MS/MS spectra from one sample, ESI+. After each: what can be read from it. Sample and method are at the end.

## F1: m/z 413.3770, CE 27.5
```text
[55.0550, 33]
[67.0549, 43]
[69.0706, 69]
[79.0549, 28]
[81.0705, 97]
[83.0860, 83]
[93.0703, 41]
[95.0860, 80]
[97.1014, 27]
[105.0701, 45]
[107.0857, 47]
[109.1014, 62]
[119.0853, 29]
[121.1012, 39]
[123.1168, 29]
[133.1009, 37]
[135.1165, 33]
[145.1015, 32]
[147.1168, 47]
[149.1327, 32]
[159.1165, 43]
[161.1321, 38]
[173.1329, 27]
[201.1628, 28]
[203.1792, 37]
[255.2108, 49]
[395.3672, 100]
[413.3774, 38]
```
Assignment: The ion is C29H49O+. Likely class: Steroids and steroid derivatives.
Peaks: 413.3774 = C29H49O+ precursor; 395.3672 = C29H47+ loss of H2O; 255.2108 = C19H27+; 203.1792 = C15H23+; 173.1329 = C13H17+; 161.1321 = C12H17+; 159.1165 = C12H15+; 149.1327 = C11H17+; 147.1168 = C11H15+; 145.1015 = C11H13+; 135.1165 = C10H15+; 133.1009 = C10H13+; 123.1168 = C9H15+; 121.1012 = C9H13+; 119.0853 = C9H11+; 109.1014 = C8H13+; 107.0857 = C8H11+; 105.0701 = C8H9+; 97.1014 = C7H13+; 95.0860 = C7H11+; 93.0703 = C7H9+; 83.0860 = C6H11+; 81.0705 = C6H9+; 79.0549 = C6H7+; 69.0706 = C5H9+; 67.0549 = C5H7+; 55.0550 = C4H7+

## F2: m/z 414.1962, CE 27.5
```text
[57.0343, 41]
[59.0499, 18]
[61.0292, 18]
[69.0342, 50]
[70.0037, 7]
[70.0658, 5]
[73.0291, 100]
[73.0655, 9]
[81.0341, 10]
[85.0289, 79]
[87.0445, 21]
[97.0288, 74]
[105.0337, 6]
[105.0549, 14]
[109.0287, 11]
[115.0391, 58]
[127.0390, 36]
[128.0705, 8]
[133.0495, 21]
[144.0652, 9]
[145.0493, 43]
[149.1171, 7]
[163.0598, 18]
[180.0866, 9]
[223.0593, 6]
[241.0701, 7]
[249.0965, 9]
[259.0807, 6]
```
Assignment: The ion is C16H32NO11+. Likely class: Fatty Acyls.
Peaks: 249.0965 = C10H17O7+; 180.0866 = C6H14NO5+; 163.0598 = C6H11O5+; 149.1171 = C7H17O3+; 145.0493 = C6H9O4+; 133.0495 = C5H9O4+; 127.0390 = C6H7O3+; 115.0391 = C5H7O3+; 109.0287 = C6H5O2+; 105.0549 = C4H9O3+; 105.0337 = C7H5O+; 97.0288 = C5H5O2+; 87.0445 = C4H7O2+; 85.0289 = C4H5O2+; 81.0341 = C5H5O+; 73.0655 = C4H9O+; 73.0291 = C3H5O2+; 69.0342 = C4H5O+; 61.0292 = C2H5O2+; 59.0499 = C3H7O+; 57.0343 = C3H5O+

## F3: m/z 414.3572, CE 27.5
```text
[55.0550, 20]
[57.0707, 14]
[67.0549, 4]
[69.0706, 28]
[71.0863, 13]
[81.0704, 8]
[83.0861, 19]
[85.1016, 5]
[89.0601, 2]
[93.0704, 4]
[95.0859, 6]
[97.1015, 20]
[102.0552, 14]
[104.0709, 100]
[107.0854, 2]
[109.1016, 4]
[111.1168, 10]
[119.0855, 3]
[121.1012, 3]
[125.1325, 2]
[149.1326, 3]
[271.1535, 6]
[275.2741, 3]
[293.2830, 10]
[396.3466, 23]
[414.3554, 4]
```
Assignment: The ion is C24H48NO4+.
Peaks: 414.3554 = C24H48NO4+ precursor; 396.3466 = C24H46NO3+ loss of H2O; 293.2830 = C20H37O+; 111.1168 = C8H15+; 104.0709 = C4H10NO2+; 102.0552 = C4H8NO2+; 97.1015 = C7H13+; 95.0859 = C7H11+; 85.1016 = C6H13+; 83.0861 = C6H11+; 81.0704 = C6H9+; 71.0863 = C5H11+; 69.0706 = C5H9+; 67.0549 = C5H7+; 57.0707 = C4H9+; 55.0550 = C4H7+

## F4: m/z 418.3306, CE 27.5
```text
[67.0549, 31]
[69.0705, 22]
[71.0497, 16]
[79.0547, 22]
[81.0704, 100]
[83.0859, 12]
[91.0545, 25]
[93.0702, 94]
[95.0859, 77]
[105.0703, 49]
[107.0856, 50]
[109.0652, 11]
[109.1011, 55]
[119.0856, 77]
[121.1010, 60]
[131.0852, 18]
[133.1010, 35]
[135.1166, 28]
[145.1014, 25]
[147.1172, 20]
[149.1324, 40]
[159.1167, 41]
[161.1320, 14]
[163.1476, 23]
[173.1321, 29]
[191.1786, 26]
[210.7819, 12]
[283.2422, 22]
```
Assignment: The ion is C26H44NO3+.
Peaks: 283.2422 = C21H31+; 173.1321 = C13H17+; 163.1476 = C12H19+; 161.1320 = C12H17+; 159.1167 = C12H15+; 149.1324 = C11H17+; 147.1172 = C11H15+; 145.1014 = C11H13+; 135.1166 = C10H15+; 133.1010 = C10H13+; 131.0852 = C10H11+; 121.1010 = C9H13+; 119.0856 = C9H11+; 109.1011 = C8H13+; 109.0652 = C7H9O+; 107.0856 = C8H11+; 105.0703 = C8H9+; 95.0859 = C7H11+; 93.0702 = C7H9+; 91.0545 = C7H7+; 83.0859 = C6H11+; 81.0704 = C6H9+; 79.0547 = C6H7+; 71.0497 = C4H7O+; 69.0705 = C5H9+; 67.0549 = C5H7+

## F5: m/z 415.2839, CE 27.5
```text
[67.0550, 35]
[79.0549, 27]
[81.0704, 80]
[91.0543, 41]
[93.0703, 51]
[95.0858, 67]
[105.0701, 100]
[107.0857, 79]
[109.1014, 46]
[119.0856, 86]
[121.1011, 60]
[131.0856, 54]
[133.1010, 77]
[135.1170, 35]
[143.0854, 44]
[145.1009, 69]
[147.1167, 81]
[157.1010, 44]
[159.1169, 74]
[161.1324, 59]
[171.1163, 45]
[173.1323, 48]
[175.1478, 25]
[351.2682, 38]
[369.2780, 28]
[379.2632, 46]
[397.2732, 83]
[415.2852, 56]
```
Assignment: Level 3: related to the [M+H-H2O]+ ion of 9-acetyl-17-hydroxy-10,14-dimethyl-20-oxahexacyclo[11.9.0.0<2,10>.0<4,9>.0<14, 19>.0<19,21>]docosane, CC(=O)C12CCCCC1CC1C3CC4OC45CC(O)CCC5(C)C3CCC12C, with +CH2O2 (+46.0055 Da). That gives C26H39O4+. The formula is firmer than the structure.
Peaks: 415.2852 = C26H39O4+ precursor; 397.2732 = C26H37O3+ loss of H2O; 379.2632 = C26H35O2+ loss of 2 H2O; 369.2780 = C25H37O2+ loss of CH2O2; 351.2682 = C25H35O+ loss of CH2O2 + H2O; 175.1478 = C13H19+; 173.1323 = C13H17+; 171.1163 = C13H15+; 161.1324 = C12H17+; 159.1169 = C12H15+; 157.1010 = C12H13+; 147.1167 = C11H15+; 145.1009 = C11H13+; 143.0854 = C11H11+; 135.1170 = C10H15+; 133.1010 = C10H13+; 131.0856 = C10H11+; 121.1011 = C9H13+; 119.0856 = C9H11+; 109.1014 = C8H13+; 107.0857 = C8H11+; 105.0701 = C8H9+; 95.0858 = C7H11+; 93.0703 = C7H9+; 91.0543 = C7H7+; 81.0704 = C6H9+; 79.0549 = C6H7+; 67.0550 = C5H7+

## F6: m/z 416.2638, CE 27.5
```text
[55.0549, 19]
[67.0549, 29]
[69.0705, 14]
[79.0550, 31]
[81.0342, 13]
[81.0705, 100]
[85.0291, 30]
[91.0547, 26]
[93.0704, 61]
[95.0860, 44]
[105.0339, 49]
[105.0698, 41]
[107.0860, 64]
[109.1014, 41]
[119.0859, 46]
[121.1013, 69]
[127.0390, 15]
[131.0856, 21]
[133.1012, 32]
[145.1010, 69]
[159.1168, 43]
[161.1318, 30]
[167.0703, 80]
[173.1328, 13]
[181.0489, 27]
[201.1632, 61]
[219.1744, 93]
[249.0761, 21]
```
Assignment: C21H38NO7+; most likely C21H34O7 as [M+NH4]+. No structure assigned.
Peaks: 219.1744 = C15H23O+; 201.1632 = C15H21+; 181.0489 = C9H9O4+; 173.1328 = C13H17+; 167.0703 = C9H11O3+; 161.1318 = C12H17+; 159.1168 = C12H15+; 145.1010 = C11H13+; 133.1012 = C10H13+; 131.0856 = C10H11+; 127.0390 = C6H7O3+; 121.1013 = C9H13+; 119.0859 = C9H11+; 109.1014 = C8H13+; 107.0860 = C8H11+; 105.0698 = C8H9+; 105.0339 = C7H5O+; 95.0860 = C7H11+; 93.0704 = C7H9+; 91.0547 = C7H7+; 85.0291 = C4H5O2+; 81.0705 = C6H9+; 81.0342 = C5H5O+; 79.0550 = C6H7+; 69.0705 = C5H9+; 67.0549 = C5H7+; 55.0549 = C4H7+

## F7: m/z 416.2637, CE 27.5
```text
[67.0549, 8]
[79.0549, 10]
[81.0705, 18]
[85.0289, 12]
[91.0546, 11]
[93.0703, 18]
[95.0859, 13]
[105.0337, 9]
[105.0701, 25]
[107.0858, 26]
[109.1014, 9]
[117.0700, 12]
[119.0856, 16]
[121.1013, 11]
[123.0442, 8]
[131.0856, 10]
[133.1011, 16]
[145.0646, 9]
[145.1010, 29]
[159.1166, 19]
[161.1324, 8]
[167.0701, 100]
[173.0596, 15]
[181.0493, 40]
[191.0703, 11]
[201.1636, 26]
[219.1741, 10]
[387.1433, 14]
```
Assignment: C21H38NO7+; most likely C21H34O7 as [M+NH4]+. No structure assigned.
Peaks: 219.1741 = C15H23O+; 201.1636 = C15H21+; 191.0703 = C11H11O3+; 181.0493 = C9H9O4+; 173.0596 = C11H9O2+; 167.0701 = C9H11O3+; 161.1324 = C12H17+; 159.1166 = C12H15+; 145.1010 = C11H13+; 145.0646 = C10H9O+; 133.1011 = C10H13+; 131.0856 = C10H11+; 123.0442 = C7H7O2+; 121.1013 = C9H13+; 119.0856 = C9H11+; 117.0700 = C9H9+; 109.1014 = C8H13+; 107.0858 = C8H11+; 105.0701 = C8H9+; 105.0337 = C7H5O+; 95.0859 = C7H11+; 93.0703 = C7H9+; 91.0546 = C7H7+; 85.0289 = C4H5O2+; 81.0705 = C6H9+; 79.0549 = C6H7+; 67.0549 = C5H7+

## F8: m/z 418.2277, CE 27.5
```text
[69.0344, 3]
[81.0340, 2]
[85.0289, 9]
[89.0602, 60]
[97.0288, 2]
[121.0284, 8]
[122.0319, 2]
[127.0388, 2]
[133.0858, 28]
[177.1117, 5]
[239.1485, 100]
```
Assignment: C16H36NO11+; most likely C16H32O11 as [M+NH4]+. No structure assigned. Likely class: Organooxygen compounds.
Peaks: 239.1485 = C10H23O6+; 177.1117 = C8H17O4+; 133.0858 = C6H13O3+; 121.0284 = C7H5O2+; 89.0602 = C4H9O2+; 85.0289 = C4H5O2+
Ranked candidates for C16H32O11 [M+NH4]+: OCCOCCOCCOCCOCCOC1OC(CO)C(O)C(O)C1O (in silico), p=0.20; other, p=0.80

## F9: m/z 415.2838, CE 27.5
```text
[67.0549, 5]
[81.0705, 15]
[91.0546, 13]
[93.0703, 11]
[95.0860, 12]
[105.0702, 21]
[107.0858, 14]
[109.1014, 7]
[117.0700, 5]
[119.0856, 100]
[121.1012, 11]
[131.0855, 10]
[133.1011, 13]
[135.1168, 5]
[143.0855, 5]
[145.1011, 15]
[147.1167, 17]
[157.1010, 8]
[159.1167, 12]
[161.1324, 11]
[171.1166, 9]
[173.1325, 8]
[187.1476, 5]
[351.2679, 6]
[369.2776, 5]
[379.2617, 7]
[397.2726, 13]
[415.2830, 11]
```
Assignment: C24H40NaO4+; most likely C24H40O4 as [M+Na]+. No structure assigned. Likely class: Steroids and steroid derivatives.
Peaks: 415.2830 = C24H40NaO4+ precursor; 397.2726 = C24H38NaO3+ loss of H2O; 369.2776 = C23H38NaO2+ loss of CH2O2; 187.1476 = C14H19+; 173.1325 = C13H17+; 171.1166 = C13H15+; 161.1324 = C12H17+; 159.1167 = C12H15+; 157.1010 = C12H13+; 147.1167 = C11H15+; 145.1011 = C11H13+; 143.0855 = C11H11+; 135.1168 = C10H15+; 133.1011 = C10H13+; 131.0855 = C10H11+; 121.1012 = C9H13+; 119.0856 = C9H11+; 117.0700 = C9H9+; 109.1014 = C8H13+; 107.0858 = C8H11+; 105.0702 = C8H9+; 95.0860 = C7H11+; 93.0703 = C7H9+; 91.0546 = C7H7+; 81.0705 = C6H9+; 67.0549 = C5H7+

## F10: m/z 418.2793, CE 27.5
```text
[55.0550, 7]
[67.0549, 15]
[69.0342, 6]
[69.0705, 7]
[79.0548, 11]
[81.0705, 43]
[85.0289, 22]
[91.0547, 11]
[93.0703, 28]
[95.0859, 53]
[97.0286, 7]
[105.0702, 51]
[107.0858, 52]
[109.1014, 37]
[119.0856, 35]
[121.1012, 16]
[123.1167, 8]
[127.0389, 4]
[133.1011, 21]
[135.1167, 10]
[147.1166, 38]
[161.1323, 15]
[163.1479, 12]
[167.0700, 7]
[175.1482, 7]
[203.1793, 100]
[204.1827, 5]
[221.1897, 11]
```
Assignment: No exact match. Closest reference: 2-[(2E)-4-hydroxy-3,7-dimethylocta-2,6-dienoxy]-6-(hydroxymethyl)oxane-3,4,5-triol, CC(C)=CCC(O)C(C)=CCOC1OC(CO)C(O)C(O)C1O ([M+NH4]+ 350.2173), shifted by +68.0626 (+C5H8). Likely C21H36O7, observed as [M+NH4]+. Treat the relationship as a lead only.
Peaks: 221.1897 = C15H25O+; 203.1793 = C15H23+; 175.1482 = C13H19+; 163.1479 = C12H19+; 161.1323 = C12H17+; 147.1166 = C11H15+; 135.1167 = C10H15+; 133.1011 = C10H13+; 127.0389 = C6H7O3+; 123.1167 = C9H15+; 121.1012 = C9H13+; 119.0856 = C9H11+; 109.1014 = C8H13+; 107.0858 = C8H11+; 105.0702 = C8H9+; 97.0286 = C5H5O2+; 95.0859 = C7H11+; 93.0703 = C7H9+; 91.0547 = C7H7+; 85.0289 = C4H5O2+; 81.0705 = C6H9+; 79.0548 = C6H7+; 69.0705 = C5H9+; 69.0342 = C4H5O+; 67.0549 = C5H7+; 55.0550 = C4H7+

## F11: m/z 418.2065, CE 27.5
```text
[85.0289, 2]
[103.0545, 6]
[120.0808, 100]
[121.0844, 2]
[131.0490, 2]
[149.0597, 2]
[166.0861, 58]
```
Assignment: Precursor ion composition C19H32NO9+; no structure assigned.
Peaks: 166.0861 = C9H12NO2+; 103.0545 = C8H7+

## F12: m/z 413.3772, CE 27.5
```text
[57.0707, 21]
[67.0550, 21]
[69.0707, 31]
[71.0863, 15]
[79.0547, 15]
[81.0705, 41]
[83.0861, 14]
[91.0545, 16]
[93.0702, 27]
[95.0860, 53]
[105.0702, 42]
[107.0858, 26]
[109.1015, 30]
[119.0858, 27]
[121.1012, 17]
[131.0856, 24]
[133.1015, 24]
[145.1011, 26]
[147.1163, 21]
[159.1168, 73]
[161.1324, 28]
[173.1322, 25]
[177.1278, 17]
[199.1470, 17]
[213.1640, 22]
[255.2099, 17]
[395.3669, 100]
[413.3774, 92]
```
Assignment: Level 3: related to the [M+H-H2O]+ ion of 7alpha-Hydroxycholesterol, CC(C)CCCC(C)C1CCC2C3C(O)C=C4CC(O)CCC4(C)C3CCC12C, with +C2H4 (+28.0313 Da). That gives C29H49O+.
Peaks: 413.3774 = C29H49O+ precursor; 395.3669 = C29H47+ loss of H2O; 255.2099 = C19H27+; 213.1640 = C16H21+; 177.1278 = C12H17O+; 173.1322 = C13H17+; 161.1324 = C12H17+; 159.1168 = C12H15+; 147.1163 = C11H15+; 145.1011 = C11H13+; 133.1015 = C10H13+; 131.0856 = C10H11+; 121.1012 = C9H13+; 119.0858 = C9H11+; 109.1015 = C8H13+; 107.0858 = C8H11+; 105.0702 = C8H9+; 95.0860 = C7H11+; 93.0702 = C7H9+; 91.0545 = C7H7+; 83.0861 = C6H11+; 81.0705 = C6H9+; 71.0863 = C5H11+; 69.0707 = C5H9+; 67.0550 = C5H7+; 57.0707 = C4H9+

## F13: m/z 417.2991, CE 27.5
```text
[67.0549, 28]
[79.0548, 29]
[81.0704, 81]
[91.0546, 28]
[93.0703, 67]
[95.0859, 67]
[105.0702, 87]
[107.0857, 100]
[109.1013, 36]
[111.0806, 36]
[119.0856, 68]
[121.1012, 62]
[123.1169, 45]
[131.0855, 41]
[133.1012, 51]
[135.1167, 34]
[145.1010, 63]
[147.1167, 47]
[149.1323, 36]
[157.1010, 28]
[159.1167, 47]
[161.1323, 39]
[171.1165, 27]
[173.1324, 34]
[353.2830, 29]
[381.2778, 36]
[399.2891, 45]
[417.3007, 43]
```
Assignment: The ion is C26H41O4+.
Peaks: 417.3007 = C26H41O4+ precursor; 399.2891 = C26H39O3+ loss of H2O; 381.2778 = C26H37O2+ loss of 2 H2O; 353.2830 = C25H37O+ loss of CH2O2 + H2O; 173.1324 = C13H17+; 171.1165 = C13H15+; 161.1323 = C12H17+; 159.1167 = C12H15+; 157.1010 = C12H13+; 149.1323 = C11H17+; 147.1167 = C11H15+; 145.1010 = C11H13+; 135.1167 = C10H15+; 133.1012 = C10H13+; 131.0855 = C10H11+; 123.1169 = C9H15+; 121.1012 = C9H13+; 119.0856 = C9H11+; 111.0806 = C7H11O+; 109.1013 = C8H13+; 107.0857 = C8H11+; 105.0702 = C8H9+; 95.0859 = C7H11+; 93.0703 = C7H9+; 91.0546 = C7H7+; 81.0704 = C6H9+; 79.0548 = C6H7+; 67.0549 = C5H7+

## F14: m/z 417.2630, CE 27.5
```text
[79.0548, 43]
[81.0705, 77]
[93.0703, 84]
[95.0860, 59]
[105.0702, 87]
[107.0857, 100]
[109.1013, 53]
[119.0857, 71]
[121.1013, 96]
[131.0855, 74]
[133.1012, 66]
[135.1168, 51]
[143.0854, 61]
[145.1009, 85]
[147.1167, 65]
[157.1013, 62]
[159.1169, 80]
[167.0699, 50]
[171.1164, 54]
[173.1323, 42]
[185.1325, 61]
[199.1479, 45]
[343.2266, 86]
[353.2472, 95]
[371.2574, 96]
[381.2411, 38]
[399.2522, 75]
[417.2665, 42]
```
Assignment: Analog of Bufalin (CC12CCC(O)CC1CCC1C2CCC2(C)C(c3ccc(=O)oc3)CCC12O); mass difference +30.0106, +CH2O. Likely C25H36O5, observed as [M+H]+. Treat the relationship as a lead only.
Peaks: 417.2665 = C25H37O5+ precursor; 399.2522 = C25H35O4+ loss of H2O; 199.1479 = C15H19+; 185.1325 = C14H17+; 173.1323 = C13H17+; 171.1164 = C13H15+; 159.1169 = C12H15+; 157.1013 = C12H13+; 147.1167 = C11H15+; 145.1009 = C11H13+; 143.0854 = C11H11+; 135.1168 = C10H15+; 133.1012 = C10H13+; 131.0855 = C10H11+; 121.1013 = C9H13+; 119.0857 = C9H11+; 109.1013 = C8H13+; 107.0857 = C8H11+; 105.0702 = C8H9+; 95.0860 = C7H11+; 93.0703 = C7H9+; 81.0705 = C6H9+; 79.0548 = C6H7+

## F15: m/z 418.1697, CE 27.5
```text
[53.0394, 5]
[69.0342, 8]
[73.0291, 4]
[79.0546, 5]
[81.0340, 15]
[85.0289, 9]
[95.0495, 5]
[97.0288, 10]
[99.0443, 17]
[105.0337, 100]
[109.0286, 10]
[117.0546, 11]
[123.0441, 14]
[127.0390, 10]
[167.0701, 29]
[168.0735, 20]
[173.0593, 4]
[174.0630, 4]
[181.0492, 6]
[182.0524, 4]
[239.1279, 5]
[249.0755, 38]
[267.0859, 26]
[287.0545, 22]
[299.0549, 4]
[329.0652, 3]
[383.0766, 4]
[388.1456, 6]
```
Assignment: C18H28NO10+; most likely C18H24O10 as [M+NH4]+. No structure assigned.
Peaks: 287.0545 = C15H11O6+; 267.0859 = C13H15O6+; 239.1279 = C13H19O4+; 181.0492 = C9H9O4+; 173.0593 = C11H9O2+; 167.0701 = C9H11O3+; 127.0390 = C6H7O3+; 123.0441 = C7H7O2+; 117.0546 = C5H9O3+; 109.0286 = C6H5O2+; 105.0337 = C7H5O+; 99.0443 = C5H7O2+; 97.0288 = C5H5O2+; 95.0495 = C6H7O+; 85.0289 = C4H5O2+; 81.0340 = C5H5O+; 79.0546 = C6H7+; 69.0342 = C4H5O+; 53.0394 = C4H5+

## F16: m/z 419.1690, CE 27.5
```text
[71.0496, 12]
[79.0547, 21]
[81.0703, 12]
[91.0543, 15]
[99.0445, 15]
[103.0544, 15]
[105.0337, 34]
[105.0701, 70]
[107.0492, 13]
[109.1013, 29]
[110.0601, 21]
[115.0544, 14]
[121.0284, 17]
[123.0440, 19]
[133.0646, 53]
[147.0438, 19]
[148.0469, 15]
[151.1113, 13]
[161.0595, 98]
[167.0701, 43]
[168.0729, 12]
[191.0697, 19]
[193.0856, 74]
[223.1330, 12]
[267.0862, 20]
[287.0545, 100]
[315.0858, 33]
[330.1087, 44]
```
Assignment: C22H27O8+; most likely C22H26O8 as [M+H]+. No structure assigned.
Peaks: 330.1087 = C18H18O6+•; 315.0858 = C17H15O6+; 287.0545 = C15H11O6+; 267.0862 = C13H15O6+; 223.1330 = C13H19O3+; 193.0856 = C11H13O3+; 191.0697 = C11H11O3+; 167.0701 = C9H11O3+; 161.0595 = C10H9O2+; 151.1113 = C10H15O+; 147.0438 = C9H7O2+; 133.0646 = C9H9O+; 123.0440 = C7H7O2+; 121.0284 = C7H5O2+; 115.0544 = C9H7+; 109.1013 = C8H13+; 107.0492 = C7H7O+; 105.0701 = C8H9+; 105.0337 = C7H5O+; 103.0544 = C8H7+; 99.0445 = C5H7O2+; 91.0543 = C7H7+; 81.0703 = C6H9+; 79.0547 = C6H7+; 71.0496 = C4H7O+
Ranked candidates for C22H26O8 [M+H]+: syringaresinol, COc1cc(C2OCC3C(c4cc(OC)c(O)c(OC)c4)OCC23)cc(OC)c1O, p=0.15; other, p=0.85

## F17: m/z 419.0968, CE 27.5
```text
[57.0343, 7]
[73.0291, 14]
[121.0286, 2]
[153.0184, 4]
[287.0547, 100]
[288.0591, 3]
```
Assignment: Level 2: Kaempferol-3-O-arabinoside | C20H18O10 | [M+H]+ | O=c1c(OC2OCC(O)C(O)C2O)c(-c2ccc(O)cc2)oc2cc(O)cc(O)c12 Isomers are not excluded. Belongs to Phenylpropanoids and polyketides / Flavonoids.
Peaks: 287.0547 = C15H11O6+; 153.0184 = C7H5O4+; 121.0286 = C7H5O2+; 73.0291 = C3H5O2+

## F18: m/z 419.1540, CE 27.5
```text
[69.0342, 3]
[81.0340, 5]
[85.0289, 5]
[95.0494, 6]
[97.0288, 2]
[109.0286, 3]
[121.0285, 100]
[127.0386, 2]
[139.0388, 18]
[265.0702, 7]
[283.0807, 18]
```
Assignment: C18H27O11+; most likely C18H26O11 as [M+H]+. No structure assigned. Likely class: Fatty Acyls.
Peaks: 283.0807 = C13H15O7+; 139.0388 = C7H7O3+; 121.0285 = C7H5O2+; 95.0494 = C6H7O+; 85.0289 = C4H5O2+; 81.0340 = C5H5O+
Ranked candidates for C18H26O11 [M+H]+: CC(O)(COC1OC(COC(=O)c2ccc(O)cc2)C(O)C(O)C1O)C(O)CO, p=0.21; other, p=0.79

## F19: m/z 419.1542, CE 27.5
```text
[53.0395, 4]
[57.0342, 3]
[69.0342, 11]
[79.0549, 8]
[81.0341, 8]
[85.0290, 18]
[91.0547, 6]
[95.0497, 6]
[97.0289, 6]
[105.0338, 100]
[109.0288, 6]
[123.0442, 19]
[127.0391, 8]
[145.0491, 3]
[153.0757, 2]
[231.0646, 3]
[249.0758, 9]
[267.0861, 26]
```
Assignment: C18H27O11+; most likely C18H26O11 as [M+H]+. No structure assigned.
Peaks: 267.0861 = C13H15O6+; 127.0391 = C6H7O3+; 123.0442 = C7H7O2+; 109.0288 = C6H5O2+; 105.0338 = C7H5O+; 97.0289 = C5H5O2+; 95.0497 = C6H7O+; 91.0547 = C7H7+; 85.0290 = C4H5O2+; 81.0341 = C5H5O+; 79.0549 = C6H7+; 69.0342 = C4H5O+
Ranked candidates for C18H26O11 [M+H]+: O=C(OCC1OC(OCC(O)C(O)C(O)CO)C(O)C(O)C1O)c1ccccc1 (in silico), p=0.22; other, p=0.78

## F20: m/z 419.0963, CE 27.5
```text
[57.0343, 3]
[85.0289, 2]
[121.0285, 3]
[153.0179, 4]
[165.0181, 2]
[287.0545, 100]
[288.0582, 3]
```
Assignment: Neutral formula C20H18O10 ([M+H]+); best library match Kaempferol-3-O-arabinoside, SMILES O=c1c(OC2OCC(O)C(O)C2O)c(-c2ccc(O)cc2)oc2cc(O)cc(O)c12. Could also be Juglanin (O=c1c(OC2OC(CO)C(O)C2O)c(-c2ccc(O)cc2)oc2cc(O)cc(O)c12). Compound class: Flavonoids.
Peaks: 287.0545 = C15H11O6+; 165.0181 = C8H5O4+; 153.0179 = C7H5O4+; 121.0285 = C7H5O2+

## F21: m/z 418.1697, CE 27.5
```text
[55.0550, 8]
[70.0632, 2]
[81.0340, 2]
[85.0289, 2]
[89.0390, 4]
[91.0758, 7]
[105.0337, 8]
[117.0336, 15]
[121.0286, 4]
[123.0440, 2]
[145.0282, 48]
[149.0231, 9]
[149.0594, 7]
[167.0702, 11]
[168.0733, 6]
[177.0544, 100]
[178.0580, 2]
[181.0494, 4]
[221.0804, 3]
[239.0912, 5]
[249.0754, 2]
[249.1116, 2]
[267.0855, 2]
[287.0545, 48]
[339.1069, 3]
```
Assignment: C18H28NO10+; most likely C18H24O10 as [M+NH4]+. No structure assigned.
Peaks: 287.0545 = C15H11O6+; 239.0912 = C12H15O5+; 181.0494 = C9H9O4+; 177.0544 = C10H9O3+; 167.0702 = C9H11O3+; 149.0594 = C9H9O2+; 149.0231 = C8H5O3+; 145.0282 = C9H5O2+; 121.0286 = C7H5O2+; 117.0336 = C8H5O+; 105.0337 = C7H5O+; 91.0758 = C4H11O2+; 55.0550 = C4H7+

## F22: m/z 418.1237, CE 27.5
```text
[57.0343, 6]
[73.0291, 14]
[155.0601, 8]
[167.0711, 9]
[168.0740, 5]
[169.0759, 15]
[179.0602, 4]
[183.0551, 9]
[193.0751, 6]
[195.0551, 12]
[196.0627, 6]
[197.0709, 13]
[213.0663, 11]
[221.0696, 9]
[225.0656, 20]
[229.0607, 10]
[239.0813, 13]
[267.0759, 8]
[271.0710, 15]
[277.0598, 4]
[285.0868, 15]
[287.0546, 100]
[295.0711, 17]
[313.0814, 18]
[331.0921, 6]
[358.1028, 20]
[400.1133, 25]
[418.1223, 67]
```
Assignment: Not annotated.
